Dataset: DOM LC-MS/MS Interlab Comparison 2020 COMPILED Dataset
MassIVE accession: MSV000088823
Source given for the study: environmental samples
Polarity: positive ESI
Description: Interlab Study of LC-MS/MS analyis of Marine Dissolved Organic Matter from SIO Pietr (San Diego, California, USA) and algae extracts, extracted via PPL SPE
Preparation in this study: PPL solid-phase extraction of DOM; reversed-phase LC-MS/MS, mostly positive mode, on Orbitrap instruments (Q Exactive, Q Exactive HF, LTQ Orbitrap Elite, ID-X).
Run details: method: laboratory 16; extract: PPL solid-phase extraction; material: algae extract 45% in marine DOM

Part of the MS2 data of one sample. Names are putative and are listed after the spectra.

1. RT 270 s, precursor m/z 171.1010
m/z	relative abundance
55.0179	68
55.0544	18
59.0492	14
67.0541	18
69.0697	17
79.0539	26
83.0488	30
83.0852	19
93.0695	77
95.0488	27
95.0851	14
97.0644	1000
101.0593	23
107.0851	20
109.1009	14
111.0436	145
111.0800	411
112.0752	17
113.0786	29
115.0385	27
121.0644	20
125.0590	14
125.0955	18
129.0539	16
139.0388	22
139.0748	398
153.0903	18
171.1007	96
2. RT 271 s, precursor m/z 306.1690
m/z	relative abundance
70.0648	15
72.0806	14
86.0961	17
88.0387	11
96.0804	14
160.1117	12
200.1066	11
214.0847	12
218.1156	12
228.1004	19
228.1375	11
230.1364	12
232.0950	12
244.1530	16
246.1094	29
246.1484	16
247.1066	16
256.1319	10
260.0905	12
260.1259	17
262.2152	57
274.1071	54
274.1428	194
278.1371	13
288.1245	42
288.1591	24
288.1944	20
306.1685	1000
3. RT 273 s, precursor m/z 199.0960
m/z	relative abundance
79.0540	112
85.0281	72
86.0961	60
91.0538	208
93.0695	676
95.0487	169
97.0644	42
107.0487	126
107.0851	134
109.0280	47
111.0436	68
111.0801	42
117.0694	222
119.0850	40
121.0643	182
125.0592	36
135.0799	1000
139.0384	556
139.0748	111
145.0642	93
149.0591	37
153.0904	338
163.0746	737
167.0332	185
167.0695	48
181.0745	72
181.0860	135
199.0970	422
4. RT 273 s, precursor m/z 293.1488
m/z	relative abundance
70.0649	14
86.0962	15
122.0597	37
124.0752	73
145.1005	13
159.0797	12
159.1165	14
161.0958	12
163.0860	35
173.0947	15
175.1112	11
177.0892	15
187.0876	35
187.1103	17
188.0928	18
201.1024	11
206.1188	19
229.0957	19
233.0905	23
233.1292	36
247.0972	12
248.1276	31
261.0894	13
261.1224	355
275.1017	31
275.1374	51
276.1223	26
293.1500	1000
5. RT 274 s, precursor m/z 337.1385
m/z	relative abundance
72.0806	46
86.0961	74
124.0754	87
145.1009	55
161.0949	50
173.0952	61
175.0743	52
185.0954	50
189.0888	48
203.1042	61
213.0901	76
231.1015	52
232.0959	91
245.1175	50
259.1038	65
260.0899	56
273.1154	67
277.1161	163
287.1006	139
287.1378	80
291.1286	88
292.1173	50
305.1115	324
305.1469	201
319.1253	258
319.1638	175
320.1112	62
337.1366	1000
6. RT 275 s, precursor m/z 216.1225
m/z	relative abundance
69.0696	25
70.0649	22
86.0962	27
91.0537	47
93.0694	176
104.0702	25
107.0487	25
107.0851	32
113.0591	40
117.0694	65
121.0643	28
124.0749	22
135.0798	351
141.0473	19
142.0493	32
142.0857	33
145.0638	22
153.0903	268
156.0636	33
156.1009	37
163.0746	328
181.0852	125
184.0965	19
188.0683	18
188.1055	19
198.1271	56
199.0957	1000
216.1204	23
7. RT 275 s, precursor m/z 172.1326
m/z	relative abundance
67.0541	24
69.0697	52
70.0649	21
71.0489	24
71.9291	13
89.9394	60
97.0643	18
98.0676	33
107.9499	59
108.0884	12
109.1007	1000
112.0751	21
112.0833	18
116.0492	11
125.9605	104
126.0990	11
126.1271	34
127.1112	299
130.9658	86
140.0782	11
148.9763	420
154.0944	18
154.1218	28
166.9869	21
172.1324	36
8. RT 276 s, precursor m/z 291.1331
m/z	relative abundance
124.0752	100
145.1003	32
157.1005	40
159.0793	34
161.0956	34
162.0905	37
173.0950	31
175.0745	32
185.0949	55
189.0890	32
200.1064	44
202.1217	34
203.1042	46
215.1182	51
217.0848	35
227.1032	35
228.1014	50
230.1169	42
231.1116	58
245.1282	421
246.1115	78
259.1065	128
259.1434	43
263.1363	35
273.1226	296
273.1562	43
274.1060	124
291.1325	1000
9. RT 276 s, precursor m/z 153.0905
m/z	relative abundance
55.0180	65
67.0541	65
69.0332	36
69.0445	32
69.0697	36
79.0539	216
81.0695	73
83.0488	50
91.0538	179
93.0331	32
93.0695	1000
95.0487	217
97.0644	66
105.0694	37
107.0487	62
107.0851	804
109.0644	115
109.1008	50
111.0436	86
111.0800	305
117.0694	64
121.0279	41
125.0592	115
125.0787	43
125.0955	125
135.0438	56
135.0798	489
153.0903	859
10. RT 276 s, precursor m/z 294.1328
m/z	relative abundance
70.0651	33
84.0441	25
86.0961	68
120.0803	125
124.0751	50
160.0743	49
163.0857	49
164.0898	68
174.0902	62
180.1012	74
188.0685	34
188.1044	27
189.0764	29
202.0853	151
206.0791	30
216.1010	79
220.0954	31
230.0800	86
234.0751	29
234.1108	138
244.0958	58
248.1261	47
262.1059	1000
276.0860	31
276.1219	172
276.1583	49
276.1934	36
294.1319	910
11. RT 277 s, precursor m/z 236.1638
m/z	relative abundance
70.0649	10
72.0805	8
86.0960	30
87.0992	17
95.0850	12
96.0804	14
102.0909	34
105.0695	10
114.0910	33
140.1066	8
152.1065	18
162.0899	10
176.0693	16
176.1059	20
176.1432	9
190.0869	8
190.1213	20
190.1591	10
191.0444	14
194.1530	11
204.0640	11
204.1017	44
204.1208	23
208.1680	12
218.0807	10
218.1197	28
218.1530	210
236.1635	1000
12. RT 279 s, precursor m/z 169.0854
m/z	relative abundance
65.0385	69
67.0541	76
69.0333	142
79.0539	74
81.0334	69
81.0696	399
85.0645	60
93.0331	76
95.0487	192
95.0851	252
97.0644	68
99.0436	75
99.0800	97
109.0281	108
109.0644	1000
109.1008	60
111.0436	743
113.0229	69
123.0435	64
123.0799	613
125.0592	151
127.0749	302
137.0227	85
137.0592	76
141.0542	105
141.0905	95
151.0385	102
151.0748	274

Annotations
1 (171.1010): Likely formula C9H14O3 ([M+H]+, ion C9H15O3+).
Peak formulas, by exact mass: 55.0179: C3H3O+ | 93.0695: C7H9+ (loss of C2H6O3) | 97.0644: C6H9O+ (loss of C3H6O2) | 111.0436: C6H7O2+ (loss of C3H8O) | 111.0800: C7H11O+ (loss of C2H4O2) | 139.0748: C8H11O2+ (loss of CH4O) | 171.1007: C9H15O3+ precursor
2 (306.1690): Composition C17H24NO4+; not identified further.
Structure candidates for C17H23NO4 [M+H]+, most likely first: COC1CC=C2CCN3CCCC4(O)COC(=O)C=C4C23C1 14% | COC1CC=C2CCN3CCCC4(CO)OC(=O)C=C4C23C1 4% | none of these 82%
Peak formulas, by exact mass: 70.0648: C4H8N+ | 72.0806: C4H10N+ | 86.0961: C5H12N+ | 88.0387: C3H6NO2+ | 96.0804: C6H10N+ | 160.1117: C11H14N+ | 200.1066: C13H14NO+ | 228.1004: C14H14NO2+ (loss of C3H10O2) | 228.1375: C15H18NO+ (loss of C2H6O3) | 232.0950: C13H14NO3+ (loss of C4H10O) | 246.1484: C15H20NO2+ (loss of C2H4O2) | 256.1319: C16H18NO2+ (loss of CH6O2) | 274.1428: C16H20NO3+ (loss of CH4O) | 278.1371: C15H20NO4+ (loss of C2H4) | 288.1591: C17H22NO3+ (loss of H2O) | 306.1685: C17H24NO4+ precursor
3 (199.0960): Composition C10H15O4+; not identified further. Possibly an in-source product of 6.
Peak formulas, by exact mass: 79.0540: C6H7+ | 85.0281: C4H5O2+ | 91.0538: C7H7+ | 93.0695: C7H9+ | 95.0487: C6H7O+ | 97.0644: C6H9O+ | 107.0487: C7H7O+ (loss of C3H8O3) | 107.0851: C8H11+ (loss of C2H4O4) | 109.0280: C6H5O2+ (loss of C4H10O2) | 111.0436: C6H7O2+ (loss of C4H8O2) | 111.0801: C7H11O+ (loss of C3H4O3) | 117.0694: C9H9+ (loss of CH6O4) | 121.0643: C8H9O+ (loss of C2H6O3) | 135.0799: C9H11O+ (loss of CH2O2 + H2O) | 139.0384: C7H7O3+ (loss of C3H8O) | 139.0748: C8H11O2+ (loss of C2H4O2) | 145.0642: C10H9O+ (loss of 3 H2O) | 153.0904: C9H13O2+ (loss of CH2O2) | 163.0746: C10H11O2+ (loss of 2 H2O) | 167.0695: C9H11O3+ (loss of CH4O) | 181.0860: C10H13O3+ (loss of H2O) | 199.0970: C10H15O4+ precursor
4 (293.1488): Composition C15H21N2O4+; not identified further.
Peak formulas, by exact mass: 86.0962: C5H12N+ | 122.0597: C7H8NO+ | 124.0752: C7H10NO+ | 159.1165: C12H15+ | 163.0860: C9H11N2O+ | 173.0947: C12H13O+ | 187.1103: C13H15O+ | 229.0957: C13H13N2O2+ (loss of C2H8O2) | 233.0905: C12H13N2O3+ (loss of C3H8O) | 248.1276: C14H18NO3+ (loss of CH3NO) | 261.1224: C14H17N2O3+ (loss of CH4O) | 275.1374: C15H19N2O3+ (loss of H2O) | 276.1223: C15H18NO4+ (loss of NH3) | 293.1500: C15H21N2O4+ precursor
5 (337.1385): Composition C16H21N2O6+; not identified further.
Peak formulas, by exact mass: 72.0806: C4H10N+ | 86.0961: C5H12N+ | 124.0754: C7H10NO+ | 145.1009: C11H13+ | 161.0949: C11H13O+ | 173.0952: C12H13O+ | 175.0743: C11H11O2+ | 185.0954: C13H13O+ | 213.0901: C14H13O2+ | 231.1015: C14H15O3+ | 232.0959: C13H14NO3+ | 259.1038: C11H17NO6+• | 260.0899: C14H14NO4+ (loss of C2H7NO2) | 287.1006: C15H15N2O4+ (loss of CH6O2) | 292.1173: C15H18NO5+ (loss of CH3NO) | 305.1115: C15H17N2O5+ (loss of CH4O) | 320.1112: C16H18NO6+ (loss of NH3) | 337.1366: C16H21N2O6+ precursor
6 (216.1225): Likely formula C10H14O4 ([M+NH4]+, ion C10H18NO4+).
Structure candidates for C10H14O4 [M+NH4]+, most likely first: 5-[2-(5-oxooxolan-2-yl)ethyl]oxolan-2-one, O=C1CCC(CCC2CCC(=O)O2)O1 5% | 5-methyl-5-[(5-oxooxolan-2-yl)methyl]oxolan-2-one, CC1(CC2CCC(=O)O2)CCC(=O)O1 5% | none of these 90%
Peak formulas, by exact mass: 91.0537: C7H7+ | 93.0694: C7H9+ | 117.0694: C9H9+ (loss of CH9NO4) | 135.0798: C9H11O+ (loss of CH7NO3) | 153.0903: C9H13O2+ (loss of CH5NO2) | 163.0746: C10H11O2+ (loss of 2 H2O + NH3) | 181.0852: C10H13O3+ (loss of H2O + NH3) | 199.0957: C10H15O4+ (loss of NH3) | 216.1204: C10H18NO4+ precursor
7 (172.1326): Composition C9H18NO2+; not identified further.
Peak formulas, by exact mass: 69.0697: C5H9+ | 109.1007: C8H13+ (loss of CH5NO2) | 127.1112: C8H15O+ (loss of CH3NO) | 172.1324: C9H18NO2+ precursor
8 (291.1331): Composition C15H19N2O4+; not identified further.
Peak formulas, by exact mass: 124.0752: C7H10NO+ | 145.1003: C11H13+ | 157.1005: C12H13+ | 159.0793: C11H11O+ | 161.0956: C11H13O+ | 162.0905: C10H12NO+ | 173.0950: C12H13O+ | 175.0745: C11H11O2+ | 185.0949: C13H13O+ | 200.1064: C13H14NO+ (loss of C2H5NO3) | 202.1217: C13H16NO+ (loss of C2H3NO3) | 217.0848: C13H13O3+ (loss of C2H6N2O) | 228.1014: C14H14NO2+ (loss of CH5NO2) | 230.1169: C14H16NO2+ (loss of CH3NO2) | 231.1116: C13H15N2O2+ (loss of C2H4O2) | 245.1282: C14H17N2O2+ (loss of CH2O2) | 246.1115: C14H16NO3+ (loss of CH3NO) | 259.1065: C14H15N2O3+ (loss of CH4O) | 273.1226: C15H17N2O3+ (loss of H2O) | 274.1060: C15H16NO4+ (loss of NH3) | 291.1325: C15H19N2O4+ precursor
9 (153.0905): Composition C9H13O2+; not identified further.
Peak formulas, by exact mass: 55.0180: C3H3O+ (loss of C6H10O) | 67.0541: C5H7+ (loss of C4H6O2) | 79.0539: C6H7+ (loss of C3H6O2) | 81.0695: C6H9+ (loss of C3H4O2) | 83.0488: C5H7O+ (loss of C4H6O) | 91.0538: C7H7+ (loss of C2H6O2) | 93.0695: C7H9+ (loss of C2H4O2) | 95.0487: C6H7O+ (loss of C3H6O) | 97.0644: C6H9O+ (loss of C3H4O) | 107.0487: C7H7O+ (loss of C2H6O) | 107.0851: C8H11+ (loss of CH2O2) | 109.0644: C7H9O+ (loss of C2H4O) | 109.1008: C8H13+ (loss of CO2) | 111.0436: C6H7O2+ (loss of C3H6) | 111.0800: C7H11O+ (loss of C2H2O) | 117.0694: C9H9+ (loss of 2 H2O) | 125.0592: C7H9O2+ (loss of C2H4) | 125.0955: C8H13O+ (loss of CO) | 135.0798: C9H11O+ (loss of H2O) | 153.0903: C9H13O2+ precursor
10 (294.1328): Likely formula C15H19NO5 ([M+H]+, ion C15H20NO5+).
Peak formulas, by exact mass: 86.0961: C5H12N+ | 120.0803: C8H10N+ | 124.0751: C7H10NO+ | 160.0743: C10H10NO+ | 174.0902: C11H12NO+ | 180.1012: C10H14NO2+ | 202.0853: C12H12NO2+ (loss of C3H8O3) | 216.1010: C13H14NO2+ (loss of C2H6O3) | 230.0800: C13H12NO3+ (loss of C2H8O2) | 234.1108: C13H16NO3+ (loss of C2H4O2) | 244.0958: C14H14NO3+ (loss of CH6O2) | 262.1059: C14H16NO4+ (loss of CH4O) | 276.1219: C15H18NO4+ (loss of H2O) | 294.1319: C15H20NO5+ precursor
11 (236.1638): Composition C14H22NO2+; not identified further.
Peak formulas, by exact mass: 70.0649: C4H8N+ | 86.0960: C5H12N+ | 95.0850: C7H11+ | 96.0804: C6H10N+ | 102.0909: C5H12NO+ | 105.0695: C8H9+ | 114.0910: C6H12NO+ | 152.1065: C9H14NO+ (loss of C5H8O) | 162.0899: C10H12NO+ (loss of C4H10O) | 176.1059: C11H14NO+ (loss of C3H8O) | 176.1432: C12H18N+ (loss of C2H4O2) | 190.1213: C12H16NO+ (loss of C2H6O) | 190.1591: C13H20N+ (loss of CH2O2) | 194.1530: C12H20NO+ (loss of C2H2O) | 208.1680: C13H22NO+ (loss of CO) | 218.1530: C14H20NO+ (loss of H2O) | 236.1635: C14H22NO2+ precursor
12 (169.0854): Composition C9H13O3+; not identified further.
Peak formulas, by exact mass: 65.0385: C5H5+ | 67.0541: C5H7+ | 69.0333: C4H5O+ | 79.0539: C6H7+ (loss of C3H6O3) | 81.0334: C5H5O+ (loss of C4H8O2) | 81.0696: C6H9+ (loss of C3H4O3) | 85.0645: C5H9O+ (loss of C4H4O2) | 93.0331: C6H5O+ (loss of C3H8O2) | 95.0487: C6H7O+ (loss of C3H6O2) | 95.0851: C7H11+ (loss of C2H2O3) | 97.0644: C6H9O+ (loss of C3H4O2) | 99.0436: C5H7O2+ (loss of C4H6O) | 99.0800: C6H11O+ (loss of C3H2O2) | 109.0281: C6H5O2+ (loss of C3H8O) | 109.0644: C7H9O+ (loss of C2H4O2) | 111.0436: C6H7O2+ (loss of C3H6O) | 113.0229: C5H5O3+ (loss of C4H8) | 123.0435: C7H7O2+ (loss of C2H6O) | 123.0799: C8H11O+ (loss of CH2O2) | 125.0592: C7H9O2+ (loss of C2H4O) | 127.0749: C7H11O2+ (loss of C2H2O) | 137.0592: C8H9O2+ (loss of CH4O) | 141.0542: C7H9O3+ (loss of C2H4) | 141.0905: C8H13O2+ (loss of CO) | 151.0748: C9H11O2+ (loss of H2O)
